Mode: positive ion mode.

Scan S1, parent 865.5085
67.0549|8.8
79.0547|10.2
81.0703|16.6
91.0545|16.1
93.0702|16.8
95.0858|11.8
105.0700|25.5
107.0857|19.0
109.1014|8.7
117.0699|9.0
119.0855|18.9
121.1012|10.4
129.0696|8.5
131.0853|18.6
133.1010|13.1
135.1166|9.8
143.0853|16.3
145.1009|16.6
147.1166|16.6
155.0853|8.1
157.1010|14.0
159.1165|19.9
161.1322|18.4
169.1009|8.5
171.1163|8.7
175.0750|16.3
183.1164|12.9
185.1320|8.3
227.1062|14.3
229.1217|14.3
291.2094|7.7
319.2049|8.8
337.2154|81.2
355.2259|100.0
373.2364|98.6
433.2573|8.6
The ion is C50H73O12+. Energy setting: 27.5.
Ranked candidates for C25H36O6 [2M+H]+: Oleandrigenin, CC(=O)OC1CC2(O)C3CCC4CC(O)CCC4(C)C3CCC2(C)C1C1=CC(=O)OC1 0.13; CC(=O)OC1CC2(C)C(C3=CC(=O)OC3)CCC2(O)C2CCC3CC(O)CCC3(C)C12 0.06; something else 0.81
Peak formulas, by exact mass: 67.0549 C5H7+; 79.0547 C6H7+; 81.0703 C6H9+; 91.0545 C7H7+; 93.0702 C7H9+; 95.0858 C7H11+; 105.0700 C8H9+; 107.0857 C8H11+; 109.1014 C8H13+; 117.0699 C9H9+; 119.0855 C9H11+; 121.1012 C9H13+; 129.0696 C10H9+; 131.0853 C10H11+; 133.1010 C10H13+; 135.1166 C10H15+; 143.0853 C11H11+; 145.1009 C11H13+; 147.1166 C11H15+; 155.0853 C12H11+; 157.1010 C12H13+; 159.1165 C12H15+; 161.1322 C12H17+; 169.1009 C13H13+; 171.1163 C13H15+; 175.0750 C11H11O2+; 183.1164 C14H15+; 185.1320 C14H17+; 227.1062 C15H15O2+; 229.1217 C15H17O2+; 319.2049 C23H27O+; 337.2154 C23H29O2+; 355.2259 C23H31O3+; 373.2364 C23H33O4+

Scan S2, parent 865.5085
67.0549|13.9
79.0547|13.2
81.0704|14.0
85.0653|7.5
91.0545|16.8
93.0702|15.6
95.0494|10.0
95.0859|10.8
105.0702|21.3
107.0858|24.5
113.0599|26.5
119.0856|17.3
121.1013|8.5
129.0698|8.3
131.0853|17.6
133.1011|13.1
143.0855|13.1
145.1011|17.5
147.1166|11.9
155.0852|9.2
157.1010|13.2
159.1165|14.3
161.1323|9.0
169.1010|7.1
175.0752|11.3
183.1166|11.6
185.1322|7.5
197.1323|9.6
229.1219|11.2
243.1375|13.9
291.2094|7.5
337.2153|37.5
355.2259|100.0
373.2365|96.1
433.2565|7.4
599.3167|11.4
The ion is C50H73O12+. Energy setting: 27.5.
Ranked candidates for C25H36O6 [2M+H]+: Oleandrigenin, CC(=O)OC1CC2(O)C3CCC4CC(O)CCC4(C)C3CCC2(C)C1C1=CC(=O)OC1 0.13; CC(=O)OC1CC2(C)C(C3=CC(=O)OC3)CCC2(O)C2CCC3CC(O)CCC3(C)C12 0.06; something else 0.81
Peak formulas, by exact mass: 67.0549 C5H7+; 79.0547 C6H7+; 81.0704 C6H9+; 85.0653 C5H9O+; 91.0545 C7H7+; 93.0702 C7H9+; 95.0494 C6H7O+; 95.0859 C7H11+; 105.0702 C8H9+; 107.0858 C8H11+; 113.0599 C6H9O2+; 119.0856 C9H11+; 121.1013 C9H13+; 129.0698 C10H9+; 131.0853 C10H11+; 133.1011 C10H13+; 143.0855 C11H11+; 145.1011 C11H13+; 147.1166 C11H15+; 155.0852 C12H11+; 157.1010 C12H13+; 159.1165 C12H15+; 161.1323 C12H17+; 169.1010 C13H13+; 175.0752 C11H11O2+; 183.1166 C14H15+; 185.1322 C14H17+; 197.1323 C15H17+; 229.1219 C15H17O2+; 243.1375 C16H19O2+; 337.2153 C23H29O2+; 355.2259 C23H31O3+; 373.2365 C23H33O4+

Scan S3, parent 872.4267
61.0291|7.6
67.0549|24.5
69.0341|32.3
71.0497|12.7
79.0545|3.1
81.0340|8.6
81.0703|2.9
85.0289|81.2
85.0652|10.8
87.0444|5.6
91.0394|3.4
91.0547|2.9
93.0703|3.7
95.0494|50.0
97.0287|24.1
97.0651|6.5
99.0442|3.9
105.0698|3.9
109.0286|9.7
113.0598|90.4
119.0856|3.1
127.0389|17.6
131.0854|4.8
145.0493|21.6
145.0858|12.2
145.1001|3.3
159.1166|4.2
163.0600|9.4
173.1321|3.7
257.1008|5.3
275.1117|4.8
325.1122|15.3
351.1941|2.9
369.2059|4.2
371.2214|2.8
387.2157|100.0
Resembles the [M+NH4]+ spectrum of Dehydroadynerigenin beta-neritrioside (COC1CC(OC2CCC3(C)C(CCC45OC46CC=C(C4=CC(=O)OC4)C6(C)CCC35)C2)OC(C)C1OC1OC(COC2OC(CO)C(O)C(O)C2O)C(O)C(O)C1O, m/z 856.4325); the precursor differs by +O. 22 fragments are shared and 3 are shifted. So [M+NH4]+ of C42H62O18. Reads as an extra oxygen (hydroxylated or oxidized form). The link is tentative. Energy setting: 27.5.
Peak formulas, by exact mass: 61.0291 C2H5O2+; 67.0549 C5H7+; 69.0341 C4H5O+; 71.0497 C4H7O+; 79.0545 C6H7+; 81.0340 C5H5O+; 85.0289 C4H5O2+; 85.0652 C5H9O+; 87.0444 C4H7O2+; 91.0394 C3H7O3+; 95.0494 C6H7O+; 97.0287 C5H5O2+; 97.0651 C6H9O+; 99.0442 C5H7O2+; 109.0286 C6H5O2+; 113.0598 C6H9O2+; 127.0389 C6H7O3+; 145.0493 C6H9O4+; 145.0858 C7H13O3+; 163.0600 C6H11O5+; 369.2059 C23H29O4+; 371.2214 C23H31O4+; 387.2157 C23H31O5+

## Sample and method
Source given for the study: Crataegus pinnatifida
Instrument: Q Exactive
Data set: Reference metabolome of Crataegus pinnatifida, several tissues, redundant spectra removed
